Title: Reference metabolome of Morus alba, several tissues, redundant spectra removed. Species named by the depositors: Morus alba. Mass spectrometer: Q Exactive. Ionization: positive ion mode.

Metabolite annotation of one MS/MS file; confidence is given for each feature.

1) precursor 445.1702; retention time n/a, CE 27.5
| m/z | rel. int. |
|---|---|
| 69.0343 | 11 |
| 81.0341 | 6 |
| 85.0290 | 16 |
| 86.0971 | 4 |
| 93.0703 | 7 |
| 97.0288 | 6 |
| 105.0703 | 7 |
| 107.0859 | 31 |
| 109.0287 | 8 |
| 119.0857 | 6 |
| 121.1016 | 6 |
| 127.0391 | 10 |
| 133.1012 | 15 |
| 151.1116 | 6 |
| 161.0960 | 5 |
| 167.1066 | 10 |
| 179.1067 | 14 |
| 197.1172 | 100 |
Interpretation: Ion C20H29O11+, likely [M+H]+ of C20H28O11; structure open.
Structure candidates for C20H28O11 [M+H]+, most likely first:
CC1(C)CC(OC2OC(COC(=O)CC(=O)O)C(O)C(O)C2O)CC2(C)OC(=O)C=C12 (in silico) (0.11)
not listed (0.89)
Assigned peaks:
69.0343 = C4H5O+
81.0341 = C5H5O+
85.0290 = C4H5O2+
93.0703 = C7H9+
97.0288 = C5H5O2+
105.0703 = C8H9+
107.0859 = C8H11+
109.0287 = C6H5O2+
119.0857 = C9H11+
121.1016 = C9H13+
127.0391 = C6H7O3+
133.1012 = C10H13+
151.1116 = C10H15O+
161.0960 = C11H13O+
167.1066 = C10H15O2+
179.1067 = C11H15O2+
197.1172 = C11H17O3+

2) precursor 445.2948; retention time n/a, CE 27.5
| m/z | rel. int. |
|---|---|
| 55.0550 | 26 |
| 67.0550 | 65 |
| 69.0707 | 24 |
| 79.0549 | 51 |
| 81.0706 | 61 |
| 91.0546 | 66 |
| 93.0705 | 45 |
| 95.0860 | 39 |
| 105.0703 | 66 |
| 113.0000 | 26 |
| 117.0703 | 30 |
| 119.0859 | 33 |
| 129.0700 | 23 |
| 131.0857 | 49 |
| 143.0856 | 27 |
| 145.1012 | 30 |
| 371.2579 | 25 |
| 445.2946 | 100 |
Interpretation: The ion is C27H41O5+.
Assigned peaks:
55.0550 = C4H7+
67.0550 = C5H7+
69.0707 = C5H9+
79.0549 = C6H7+
81.0706 = C6H9+
91.0546 = C7H7+
93.0705 = C7H9+
95.0860 = C7H11+
105.0703 = C8H9+
117.0703 = C9H9+
119.0859 = C9H11+
129.0700 = C10H9+
131.0857 = C10H11+
143.0856 = C11H11+
145.1012 = C11H13+
371.2579 = C24H35O3+ (loss of C3H6O2)
445.2946 = C27H41O5+ precursor

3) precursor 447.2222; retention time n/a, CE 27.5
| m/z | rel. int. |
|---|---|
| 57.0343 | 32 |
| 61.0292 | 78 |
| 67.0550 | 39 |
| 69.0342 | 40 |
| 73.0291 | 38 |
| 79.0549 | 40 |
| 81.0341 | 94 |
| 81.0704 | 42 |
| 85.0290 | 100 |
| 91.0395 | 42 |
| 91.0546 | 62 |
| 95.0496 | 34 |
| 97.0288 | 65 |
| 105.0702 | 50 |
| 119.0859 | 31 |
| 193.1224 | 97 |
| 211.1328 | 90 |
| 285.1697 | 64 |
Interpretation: The ion is C21H35O10+.
Assigned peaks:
57.0343 = C3H5O+
61.0292 = C2H5O2+
67.0550 = C5H7+
69.0342 = C4H5O+
73.0291 = C3H5O2+
79.0549 = C6H7+
81.0341 = C5H5O+
81.0704 = C6H9+
85.0290 = C4H5O2+
91.0395 = C3H7O3+
91.0546 = C7H7+
95.0496 = C6H7O+
97.0288 = C5H5O2+
105.0702 = C8H9+
119.0859 = C9H11+
193.1224 = C12H17O2+
211.1328 = C12H19O3+
285.1697 = C15H25O5+

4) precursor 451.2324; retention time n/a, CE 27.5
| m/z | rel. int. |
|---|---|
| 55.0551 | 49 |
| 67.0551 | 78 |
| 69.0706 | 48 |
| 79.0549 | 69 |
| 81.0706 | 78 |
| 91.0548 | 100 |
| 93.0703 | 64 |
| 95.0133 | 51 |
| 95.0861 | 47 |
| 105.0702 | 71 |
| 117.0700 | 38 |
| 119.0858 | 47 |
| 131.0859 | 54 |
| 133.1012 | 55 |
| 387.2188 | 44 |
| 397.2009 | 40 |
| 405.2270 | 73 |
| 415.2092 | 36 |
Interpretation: The ion is C24H35O8+.
Assigned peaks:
55.0551 = C4H7+
67.0551 = C5H7+
69.0706 = C5H9+
79.0549 = C6H7+
81.0706 = C6H9+
91.0548 = C7H7+
93.0703 = C7H9+
95.0133 = C5H3O2+
95.0861 = C7H11+
105.0702 = C8H9+
117.0700 = C9H9+
119.0858 = C9H11+
131.0859 = C10H11+
133.1012 = C10H13+
397.2009 = C24H29O5+ (loss of 3 H2O)
405.2270 = C23H33O6+ (loss of CH2O2)

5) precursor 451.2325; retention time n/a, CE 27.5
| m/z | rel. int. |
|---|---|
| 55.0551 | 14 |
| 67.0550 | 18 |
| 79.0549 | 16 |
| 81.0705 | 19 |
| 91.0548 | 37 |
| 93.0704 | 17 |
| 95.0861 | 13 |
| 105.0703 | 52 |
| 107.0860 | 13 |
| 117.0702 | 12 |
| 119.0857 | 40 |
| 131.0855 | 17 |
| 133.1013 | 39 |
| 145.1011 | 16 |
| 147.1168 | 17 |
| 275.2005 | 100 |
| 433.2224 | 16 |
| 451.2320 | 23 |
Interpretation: The ion is C24H35O8+.
Assigned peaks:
55.0551 = C4H7+
67.0550 = C5H7+
79.0549 = C6H7+
81.0705 = C6H9+
91.0548 = C7H7+
93.0704 = C7H9+
95.0861 = C7H11+
105.0703 = C8H9+
107.0860 = C8H11+
117.0702 = C9H9+
119.0857 = C9H11+
131.0855 = C10H11+
133.1013 = C10H13+
145.1011 = C11H13+
147.1168 = C11H15+
275.2005 = C18H27O2+
433.2224 = C24H33O7+ (loss of H2O)
451.2320 = C24H35O8+ precursor

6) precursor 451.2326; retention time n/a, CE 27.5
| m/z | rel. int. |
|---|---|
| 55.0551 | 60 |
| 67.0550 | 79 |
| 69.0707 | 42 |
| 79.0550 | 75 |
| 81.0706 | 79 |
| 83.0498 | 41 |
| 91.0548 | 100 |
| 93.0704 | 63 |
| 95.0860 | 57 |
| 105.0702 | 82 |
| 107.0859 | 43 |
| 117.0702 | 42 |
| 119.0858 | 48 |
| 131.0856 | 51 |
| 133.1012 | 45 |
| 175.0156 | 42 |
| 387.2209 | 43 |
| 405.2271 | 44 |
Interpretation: The ion is C24H35O8+.
Assigned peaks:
55.0551 = C4H7+
67.0550 = C5H7+
69.0707 = C5H9+
79.0550 = C6H7+
81.0706 = C6H9+
83.0498 = C5H7O+
91.0548 = C7H7+
93.0704 = C7H9+
95.0860 = C7H11+
105.0702 = C8H9+
107.0859 = C8H11+
117.0702 = C9H9+
119.0858 = C9H11+
131.0856 = C10H11+
133.1012 = C10H13+
405.2271 = C23H33O6+ (loss of CH2O2)

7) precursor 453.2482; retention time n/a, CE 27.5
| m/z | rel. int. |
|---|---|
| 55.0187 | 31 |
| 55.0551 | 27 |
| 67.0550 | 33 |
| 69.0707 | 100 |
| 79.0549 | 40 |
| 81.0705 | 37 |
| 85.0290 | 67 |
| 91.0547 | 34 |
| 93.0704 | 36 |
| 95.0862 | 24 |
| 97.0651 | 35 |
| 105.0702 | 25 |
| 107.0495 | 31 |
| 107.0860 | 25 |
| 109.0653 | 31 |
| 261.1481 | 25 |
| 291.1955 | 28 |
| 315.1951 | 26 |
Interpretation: The ion is C24H37O8+.
Assigned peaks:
55.0187 = C3H3O+
55.0551 = C4H7+
67.0550 = C5H7+
69.0707 = C5H9+
79.0549 = C6H7+
81.0705 = C6H9+
85.0290 = C4H5O2+
91.0547 = C7H7+
93.0704 = C7H9+
95.0862 = C7H11+
97.0651 = C6H9O+
105.0702 = C8H9+
107.0495 = C7H7O+
107.0860 = C8H11+
109.0653 = C7H9O+
261.1481 = C16H21O3+
291.1955 = C18H27O3+
315.1951 = C20H27O3+

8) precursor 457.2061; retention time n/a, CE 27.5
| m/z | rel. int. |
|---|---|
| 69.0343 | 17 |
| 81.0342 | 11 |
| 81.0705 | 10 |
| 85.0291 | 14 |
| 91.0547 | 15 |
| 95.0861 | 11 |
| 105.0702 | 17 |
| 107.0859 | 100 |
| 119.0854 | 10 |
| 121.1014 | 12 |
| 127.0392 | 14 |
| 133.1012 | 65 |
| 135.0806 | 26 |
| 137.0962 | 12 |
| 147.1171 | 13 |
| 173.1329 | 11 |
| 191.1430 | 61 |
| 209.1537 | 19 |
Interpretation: Ion C22H33O10+, likely [M+H]+ of C22H32O10; structure open.
Structure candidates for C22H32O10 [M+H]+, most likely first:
CC1=CC(=O)CC(C)(C)C1C=CC(C)OC1OC(COC(=O)CC(=O)O)C(O)C(O)C1O (in silico) (0.21)
not listed (0.79)
Assigned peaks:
69.0343 = C4H5O+
81.0342 = C5H5O+
81.0705 = C6H9+
85.0291 = C4H5O2+
91.0547 = C7H7+
95.0861 = C7H11+
105.0702 = C8H9+
107.0859 = C8H11+
119.0854 = C9H11+
121.1014 = C9H13+
127.0392 = C6H7O3+
133.1012 = C10H13+
135.0806 = C9H11O+
137.0962 = C9H13O+
147.1171 = C11H15+
173.1329 = C13H17+
191.1430 = C13H19O+
209.1537 = C13H21O2+

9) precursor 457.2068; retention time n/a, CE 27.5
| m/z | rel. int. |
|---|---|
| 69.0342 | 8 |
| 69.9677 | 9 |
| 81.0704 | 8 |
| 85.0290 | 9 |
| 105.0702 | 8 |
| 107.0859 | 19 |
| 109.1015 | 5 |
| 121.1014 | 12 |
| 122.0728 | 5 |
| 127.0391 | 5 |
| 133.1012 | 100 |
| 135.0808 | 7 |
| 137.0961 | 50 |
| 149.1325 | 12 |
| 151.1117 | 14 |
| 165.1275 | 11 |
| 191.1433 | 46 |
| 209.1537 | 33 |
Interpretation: The ion is C22H33O10+. Likely class: Fatty Acyls.
Assigned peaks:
69.0342 = C4H5O+
81.0704 = C6H9+
85.0290 = C4H5O2+
105.0702 = C8H9+
107.0859 = C8H11+
109.1015 = C8H13+
121.1014 = C9H13+
127.0391 = C6H7O3+
133.1012 = C10H13+
135.0808 = C9H11O+
137.0961 = C9H13O+
149.1325 = C11H17+
151.1117 = C10H15O+
165.1275 = C11H17O+
191.1433 = C13H19O+
209.1537 = C13H21O2+

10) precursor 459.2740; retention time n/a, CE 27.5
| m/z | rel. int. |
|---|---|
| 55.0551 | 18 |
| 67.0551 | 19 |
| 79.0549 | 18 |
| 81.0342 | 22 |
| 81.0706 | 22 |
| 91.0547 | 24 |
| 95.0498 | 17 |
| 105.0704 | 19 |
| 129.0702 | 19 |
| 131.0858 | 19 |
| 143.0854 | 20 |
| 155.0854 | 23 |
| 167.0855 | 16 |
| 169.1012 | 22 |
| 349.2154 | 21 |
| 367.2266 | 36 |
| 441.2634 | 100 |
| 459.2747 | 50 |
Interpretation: The ion is C27H39O6+.
Assigned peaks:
55.0551 = C4H7+
67.0551 = C5H7+
79.0549 = C6H7+
81.0342 = C5H5O+
81.0706 = C6H9+
91.0547 = C7H7+
95.0498 = C6H7O+
105.0704 = C8H9+
129.0702 = C10H9+
131.0858 = C10H11+
143.0854 = C11H11+
155.0854 = C12H11+
167.0855 = C13H11+
169.1012 = C13H13+
367.2266 = C24H31O3+ (loss of C3H8O3)
441.2634 = C27H37O5+ (loss of H2O)
459.2747 = C27H39O6+ precursor

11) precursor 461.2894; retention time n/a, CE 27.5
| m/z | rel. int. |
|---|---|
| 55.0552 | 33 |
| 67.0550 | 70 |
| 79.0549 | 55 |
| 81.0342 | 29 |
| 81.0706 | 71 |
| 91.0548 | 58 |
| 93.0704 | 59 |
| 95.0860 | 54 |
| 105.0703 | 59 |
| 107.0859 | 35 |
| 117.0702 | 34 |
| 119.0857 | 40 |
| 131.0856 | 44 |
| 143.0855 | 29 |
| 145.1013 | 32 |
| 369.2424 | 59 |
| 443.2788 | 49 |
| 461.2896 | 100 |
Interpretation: The ion is C27H41O6+.
Assigned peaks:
55.0552 = C4H7+
67.0550 = C5H7+
79.0549 = C6H7+
81.0342 = C5H5O+
81.0706 = C6H9+
91.0548 = C7H7+
93.0704 = C7H9+
95.0860 = C7H11+
105.0703 = C8H9+
107.0859 = C8H11+
117.0702 = C9H9+
119.0857 = C9H11+
131.0856 = C10H11+
143.0855 = C11H11+
145.1013 = C11H13+
369.2424 = C24H33O3+ (loss of C3H8O3)
443.2788 = C27H39O5+ (loss of H2O)
461.2896 = C27H41O6+ precursor

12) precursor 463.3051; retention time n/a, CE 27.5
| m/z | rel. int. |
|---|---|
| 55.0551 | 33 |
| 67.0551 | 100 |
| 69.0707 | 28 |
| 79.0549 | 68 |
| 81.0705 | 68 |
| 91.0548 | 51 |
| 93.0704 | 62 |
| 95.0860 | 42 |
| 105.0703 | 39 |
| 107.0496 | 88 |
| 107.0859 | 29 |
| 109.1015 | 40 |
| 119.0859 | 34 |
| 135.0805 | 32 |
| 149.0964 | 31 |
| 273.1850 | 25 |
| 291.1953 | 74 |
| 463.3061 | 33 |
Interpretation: The ion is C27H43O6+.
Assigned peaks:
55.0551 = C4H7+
67.0551 = C5H7+
69.0707 = C5H9+
79.0549 = C6H7+
81.0705 = C6H9+
91.0548 = C7H7+
93.0704 = C7H9+
95.0860 = C7H11+
105.0703 = C8H9+
107.0496 = C7H7O+
107.0859 = C8H11+
109.1015 = C8H13+
119.0859 = C9H11+
135.0805 = C9H11O+
149.0964 = C10H13O+
273.1850 = C18H25O2+
291.1953 = C18H27O3+
463.3061 = C27H43O6+ precursor

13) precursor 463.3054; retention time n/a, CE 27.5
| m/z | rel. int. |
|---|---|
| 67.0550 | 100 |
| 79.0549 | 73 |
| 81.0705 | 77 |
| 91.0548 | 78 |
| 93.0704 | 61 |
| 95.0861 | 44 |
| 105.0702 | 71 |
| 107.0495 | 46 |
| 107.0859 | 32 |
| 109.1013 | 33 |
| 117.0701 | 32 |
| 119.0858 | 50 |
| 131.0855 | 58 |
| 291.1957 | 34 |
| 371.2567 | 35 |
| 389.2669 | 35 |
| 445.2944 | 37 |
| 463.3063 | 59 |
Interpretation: The ion is C27H43O6+.
Assigned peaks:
67.0550 = C5H7+
79.0549 = C6H7+
81.0705 = C6H9+
91.0548 = C7H7+
93.0704 = C7H9+
95.0861 = C7H11+
105.0702 = C8H9+
107.0495 = C7H7O+
107.0859 = C8H11+
109.1013 = C8H13+
117.0701 = C9H9+
119.0858 = C9H11+
131.0855 = C10H11+
291.1957 = C18H27O3+
445.2944 = C27H41O5+ (loss of H2O)
463.3063 = C27H43O6+ precursor

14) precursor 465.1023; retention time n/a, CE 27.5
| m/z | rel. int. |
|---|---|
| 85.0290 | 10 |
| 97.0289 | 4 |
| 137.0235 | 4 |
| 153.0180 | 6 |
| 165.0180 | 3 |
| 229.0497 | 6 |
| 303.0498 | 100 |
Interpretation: [M+H]+ of Hyperoside (C21H20O12); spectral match. O=c1c(OC2OC(CO)C(O)C(O)C2O)c(-c2ccc(O)c(O)c2)oc2cc(O)cc(O)c12 The isomer Isoquercitroside (O=c1c(OC2OC(C(O)CO)C(O)C2O)c(-c2ccc(O)c(O)c2)oc2cc(O)cc(O)c12) fits about as well.
Assigned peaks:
85.0290 = C4H5O2+
97.0289 = C5H5O2+
137.0235 = C7H5O3+
153.0180 = C7H5O4+
165.0180 = C8H5O4+
229.0497 = C13H9O4+
303.0498 = C15H11O7+

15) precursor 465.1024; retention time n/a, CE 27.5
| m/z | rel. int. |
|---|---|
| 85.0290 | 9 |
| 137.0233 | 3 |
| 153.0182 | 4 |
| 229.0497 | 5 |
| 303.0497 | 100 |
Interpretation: [M+H]+, C21H20O12, O=c1c(OC2OC(CO)C(O)C(O)C2O)c(-c2ccc(O)c(O)c2)oc2cc(O)cc(O)c12, Hyperoside [level 2] Could also be Isoquercitroside (O=c1c(OC2OC(C(O)CO)C(O)C2O)c(-c2ccc(O)c(O)c2)oc2cc(O)cc(O)c12).
Assigned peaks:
85.0290 = C4H5O2+
137.0233 = C7H5O3+
153.0182 = C7H5O4+
229.0497 = C13H9O4+
303.0497 = C15H11O7+

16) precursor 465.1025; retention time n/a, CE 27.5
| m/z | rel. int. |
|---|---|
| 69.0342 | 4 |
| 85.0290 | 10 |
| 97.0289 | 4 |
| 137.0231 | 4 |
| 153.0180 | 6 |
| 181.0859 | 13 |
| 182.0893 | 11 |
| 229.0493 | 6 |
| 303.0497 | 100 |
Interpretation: Neutral formula C21H20O12 ([M+H]+); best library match Hyperoside, SMILES O=c1c(OC2OC(CO)C(O)C(O)C2O)c(-c2ccc(O)c(O)c2)oc2cc(O)cc(O)c12. The spectrum does not separate it from Isoquercitroside (O=c1c(OC2OC(C(O)CO)C(O)C2O)c(-c2ccc(O)c(O)c2)oc2cc(O)cc(O)c12).
Assigned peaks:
69.0342 = C4H5O+
85.0290 = C4H5O2+
97.0289 = C5H5O2+
137.0231 = C7H5O3+
153.0180 = C7H5O4+
229.0493 = C13H9O4+
303.0497 = C15H11O7+

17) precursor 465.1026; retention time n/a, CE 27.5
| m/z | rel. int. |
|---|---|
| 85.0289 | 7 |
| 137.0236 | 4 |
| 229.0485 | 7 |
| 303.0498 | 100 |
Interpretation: [M+H]+, C21H20O12, O=c1c(OC2OC(CO)C(O)C(O)C2O)c(-c2ccc(O)c(O)c2)oc2cc(O)cc(O)c12, Hyperoside [level 2] Alternative with the same formula: Isoquercitroside (O=c1c(OC2OC(C(O)CO)C(O)C2O)c(-c2ccc(O)c(O)c2)oc2cc(O)cc(O)c12).
Assigned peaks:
85.0289 = C4H5O2+
137.0236 = C7H5O3+
303.0498 = C15H11O7+

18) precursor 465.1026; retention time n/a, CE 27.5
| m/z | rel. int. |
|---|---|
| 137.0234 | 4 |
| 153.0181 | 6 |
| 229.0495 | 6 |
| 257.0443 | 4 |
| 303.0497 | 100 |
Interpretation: The ion is C21H21O12+.
Assigned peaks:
137.0234 = C7H5O3+
153.0181 = C7H5O4+
229.0495 = C13H9O4+
303.0497 = C15H11O7+

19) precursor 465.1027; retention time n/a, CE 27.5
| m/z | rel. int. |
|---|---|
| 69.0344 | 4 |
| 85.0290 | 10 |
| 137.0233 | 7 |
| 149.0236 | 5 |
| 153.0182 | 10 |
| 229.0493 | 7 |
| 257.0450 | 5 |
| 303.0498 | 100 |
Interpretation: C21H20O12, seen as [M+H]+. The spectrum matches Hyperoside, O=c1c(OC2OC(CO)C(O)C(O)C2O)c(-c2ccc(O)c(O)c2)oc2cc(O)cc(O)c12 (MSI level 2). Could also be Isoquercitroside (O=c1c(OC2OC(C(O)CO)C(O)C2O)c(-c2ccc(O)c(O)c2)oc2cc(O)cc(O)c12).
Assigned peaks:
69.0344 = C4H5O+
85.0290 = C4H5O2+
137.0233 = C7H5O3+
149.0236 = C8H5O3+
153.0182 = C7H5O4+
229.0493 = C13H9O4+
257.0450 = C14H9O5+
303.0498 = C15H11O7+

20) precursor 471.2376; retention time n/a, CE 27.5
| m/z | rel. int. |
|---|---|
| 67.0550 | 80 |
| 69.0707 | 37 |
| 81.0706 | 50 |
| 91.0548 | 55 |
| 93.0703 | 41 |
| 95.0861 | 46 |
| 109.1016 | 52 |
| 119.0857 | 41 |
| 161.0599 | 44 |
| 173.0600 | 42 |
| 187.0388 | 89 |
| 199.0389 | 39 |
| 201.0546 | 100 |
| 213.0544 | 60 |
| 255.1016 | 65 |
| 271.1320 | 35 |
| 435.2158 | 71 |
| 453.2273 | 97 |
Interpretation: The ion is C27H35O7+.
Assigned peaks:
67.0550 = C5H7+
69.0707 = C5H9+
81.0706 = C6H9+
91.0548 = C7H7+
93.0703 = C7H9+
95.0861 = C7H11+
109.1016 = C8H13+
119.0857 = C9H11+
161.0599 = C10H9O2+
173.0600 = C11H9O2+
187.0388 = C11H7O3+
199.0389 = C12H7O3+
201.0546 = C12H9O3+
213.0544 = C13H9O3+
255.1016 = C16H15O3+
453.2273 = C27H33O6+ (loss of H2O)

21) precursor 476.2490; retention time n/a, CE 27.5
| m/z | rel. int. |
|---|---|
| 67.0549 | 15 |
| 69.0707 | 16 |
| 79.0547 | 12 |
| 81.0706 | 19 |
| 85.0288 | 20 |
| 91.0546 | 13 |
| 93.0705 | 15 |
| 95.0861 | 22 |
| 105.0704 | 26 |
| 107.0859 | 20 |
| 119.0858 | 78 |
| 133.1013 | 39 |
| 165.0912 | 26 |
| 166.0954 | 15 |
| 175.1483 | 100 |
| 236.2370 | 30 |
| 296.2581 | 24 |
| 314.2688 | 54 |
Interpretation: The ion is C22H38NO10+.
Assigned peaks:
67.0549 = C5H7+
69.0707 = C5H9+
79.0547 = C6H7+
81.0706 = C6H9+
85.0288 = C4H5O2+
91.0546 = C7H7+
93.0705 = C7H9+
95.0861 = C7H11+
105.0704 = C8H9+
107.0859 = C8H11+
119.0858 = C9H11+
133.1013 = C10H13+
165.0912 = C10H13O2+
175.1483 = C13H19+
236.2370 = C16H30N+
296.2581 = C18H34NO2+
314.2688 = C18H36NO3+

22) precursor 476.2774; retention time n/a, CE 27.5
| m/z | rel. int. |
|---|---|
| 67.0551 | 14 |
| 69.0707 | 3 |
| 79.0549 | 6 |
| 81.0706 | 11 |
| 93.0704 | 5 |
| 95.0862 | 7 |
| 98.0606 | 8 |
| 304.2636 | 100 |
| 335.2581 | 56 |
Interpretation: lysophosphatidylethanolamine; LPE 18:3; C23H42NO7P; [M+H]+.
Assigned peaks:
67.0551 = C5H7+
79.0549 = C6H7+
81.0706 = C6H9+
93.0704 = C7H9+
95.0862 = C7H11+
98.0606 = C5H8NO+
304.2636 = C20H34NO+
335.2581 = C21H35O3+

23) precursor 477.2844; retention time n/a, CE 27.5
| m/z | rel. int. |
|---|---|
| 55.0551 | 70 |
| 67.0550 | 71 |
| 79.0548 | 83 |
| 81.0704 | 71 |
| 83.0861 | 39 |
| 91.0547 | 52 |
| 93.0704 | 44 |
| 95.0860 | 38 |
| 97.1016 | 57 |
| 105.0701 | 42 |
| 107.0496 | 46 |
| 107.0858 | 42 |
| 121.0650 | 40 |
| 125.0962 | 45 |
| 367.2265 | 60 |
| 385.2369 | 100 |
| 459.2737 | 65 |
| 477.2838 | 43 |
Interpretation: The ion is C27H41O7+.
Assigned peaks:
55.0551 = C4H7+
67.0550 = C5H7+
79.0548 = C6H7+
81.0704 = C6H9+
83.0861 = C6H11+
91.0547 = C7H7+
93.0704 = C7H9+
95.0860 = C7H11+
97.1016 = C7H13+
105.0701 = C8H9+
107.0496 = C7H7O+
107.0858 = C8H11+
121.0650 = C8H9O+
125.0962 = C8H13O+
367.2265 = C24H31O3+
385.2369 = C24H33O4+ (loss of C3H8O3)
459.2737 = C27H39O6+ (loss of H2O)
477.2838 = C27H41O7+ precursor

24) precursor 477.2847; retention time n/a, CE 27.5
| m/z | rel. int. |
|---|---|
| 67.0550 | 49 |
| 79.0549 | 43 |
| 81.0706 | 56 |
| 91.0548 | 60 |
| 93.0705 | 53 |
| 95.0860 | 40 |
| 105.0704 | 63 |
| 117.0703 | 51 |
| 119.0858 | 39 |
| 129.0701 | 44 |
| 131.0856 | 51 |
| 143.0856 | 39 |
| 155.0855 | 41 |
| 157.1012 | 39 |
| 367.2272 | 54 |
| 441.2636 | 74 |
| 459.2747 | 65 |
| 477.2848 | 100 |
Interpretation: The ion is C27H41O7+.
Assigned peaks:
67.0550 = C5H7+
79.0549 = C6H7+
81.0706 = C6H9+
91.0548 = C7H7+
93.0705 = C7H9+
95.0860 = C7H11+
105.0704 = C8H9+
117.0703 = C9H9+
119.0858 = C9H11+
129.0701 = C10H9+
131.0856 = C10H11+
143.0856 = C11H11+
155.0855 = C12H11+
157.1012 = C12H13+
367.2272 = C24H31O3+
441.2636 = C27H37O5+ (loss of 2 H2O)
459.2747 = C27H39O6+ (loss of H2O)
477.2848 = C27H41O7+ precursor

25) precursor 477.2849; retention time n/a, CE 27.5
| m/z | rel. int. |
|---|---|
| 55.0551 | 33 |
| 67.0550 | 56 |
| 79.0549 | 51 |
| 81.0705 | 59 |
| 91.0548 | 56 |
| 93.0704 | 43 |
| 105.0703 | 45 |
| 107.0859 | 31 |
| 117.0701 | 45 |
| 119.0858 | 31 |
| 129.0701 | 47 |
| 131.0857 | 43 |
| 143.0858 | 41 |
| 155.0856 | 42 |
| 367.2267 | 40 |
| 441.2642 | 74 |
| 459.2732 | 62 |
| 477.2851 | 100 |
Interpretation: The ion is C27H41O7+.
Assigned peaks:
55.0551 = C4H7+
67.0550 = C5H7+
79.0549 = C6H7+
81.0705 = C6H9+
91.0548 = C7H7+
93.0704 = C7H9+
105.0703 = C8H9+
107.0859 = C8H11+
117.0701 = C9H9+
119.0858 = C9H11+
129.0701 = C10H9+
131.0857 = C10H11+
143.0858 = C11H11+
155.0856 = C12H11+
367.2267 = C24H31O3+
441.2642 = C27H37O5+ (loss of 2 H2O)
477.2851 = C27H41O7+ precursor

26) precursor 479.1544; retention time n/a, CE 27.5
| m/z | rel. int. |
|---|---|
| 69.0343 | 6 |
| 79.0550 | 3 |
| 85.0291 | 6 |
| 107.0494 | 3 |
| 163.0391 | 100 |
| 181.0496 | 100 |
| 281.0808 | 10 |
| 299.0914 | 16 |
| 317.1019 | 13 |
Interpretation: The ion is C23H27O11+.
Assigned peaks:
69.0343 = C4H5O+
85.0291 = C4H5O2+
163.0391 = C9H7O3+
181.0496 = C9H9O4+
281.0808 = C17H13O4+
299.0914 = C17H15O5+
317.1019 = C17H17O6+

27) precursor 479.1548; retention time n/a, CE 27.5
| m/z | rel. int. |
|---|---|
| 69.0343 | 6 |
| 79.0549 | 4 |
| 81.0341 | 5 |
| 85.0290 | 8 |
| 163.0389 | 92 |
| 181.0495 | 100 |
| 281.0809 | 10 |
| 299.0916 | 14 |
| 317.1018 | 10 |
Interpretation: The ion is C23H27O11+.
Assigned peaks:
69.0343 = C4H5O+
79.0549 = C6H7+
81.0341 = C5H5O+
85.0290 = C4H5O2+
163.0389 = C9H7O3+
181.0495 = C9H9O4+
281.0809 = C17H13O4+
299.0916 = C17H15O5+
317.1018 = C17H17O6+

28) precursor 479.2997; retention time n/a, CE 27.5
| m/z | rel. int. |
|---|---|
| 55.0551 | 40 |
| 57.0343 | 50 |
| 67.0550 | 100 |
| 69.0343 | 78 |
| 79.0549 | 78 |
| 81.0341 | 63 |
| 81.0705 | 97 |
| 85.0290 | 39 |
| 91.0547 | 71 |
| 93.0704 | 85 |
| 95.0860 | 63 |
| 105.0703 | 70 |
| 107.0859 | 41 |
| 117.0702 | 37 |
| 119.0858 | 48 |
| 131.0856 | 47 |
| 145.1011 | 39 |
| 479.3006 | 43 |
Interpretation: The ion is C27H43O7+.
Assigned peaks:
55.0551 = C4H7+
57.0343 = C3H5O+
67.0550 = C5H7+
69.0343 = C4H5O+
79.0549 = C6H7+
81.0341 = C5H5O+
81.0705 = C6H9+
85.0290 = C4H5O2+
91.0547 = C7H7+
93.0704 = C7H9+
95.0860 = C7H11+
105.0703 = C8H9+
107.0859 = C8H11+
117.0702 = C9H9+
119.0858 = C9H11+
131.0856 = C10H11+
145.1011 = C11H13+
479.3006 = C27H43O7+ precursor

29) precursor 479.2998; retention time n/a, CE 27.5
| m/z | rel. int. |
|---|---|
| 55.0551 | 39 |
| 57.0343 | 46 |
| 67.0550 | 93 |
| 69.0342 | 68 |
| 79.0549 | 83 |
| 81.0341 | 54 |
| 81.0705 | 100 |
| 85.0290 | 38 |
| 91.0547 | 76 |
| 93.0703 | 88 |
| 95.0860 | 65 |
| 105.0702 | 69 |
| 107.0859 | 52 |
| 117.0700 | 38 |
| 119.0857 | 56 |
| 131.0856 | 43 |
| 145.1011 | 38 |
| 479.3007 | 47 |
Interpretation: The ion is C27H43O7+.
Assigned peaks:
55.0551 = C4H7+
57.0343 = C3H5O+
67.0550 = C5H7+
69.0342 = C4H5O+
79.0549 = C6H7+
81.0341 = C5H5O+
81.0705 = C6H9+
85.0290 = C4H5O2+
91.0547 = C7H7+
93.0703 = C7H9+
95.0860 = C7H11+
105.0702 = C8H9+
107.0859 = C8H11+
117.0700 = C9H9+
119.0857 = C9H11+
131.0856 = C10H11+
145.1011 = C11H13+
479.3007 = C27H43O7+ precursor
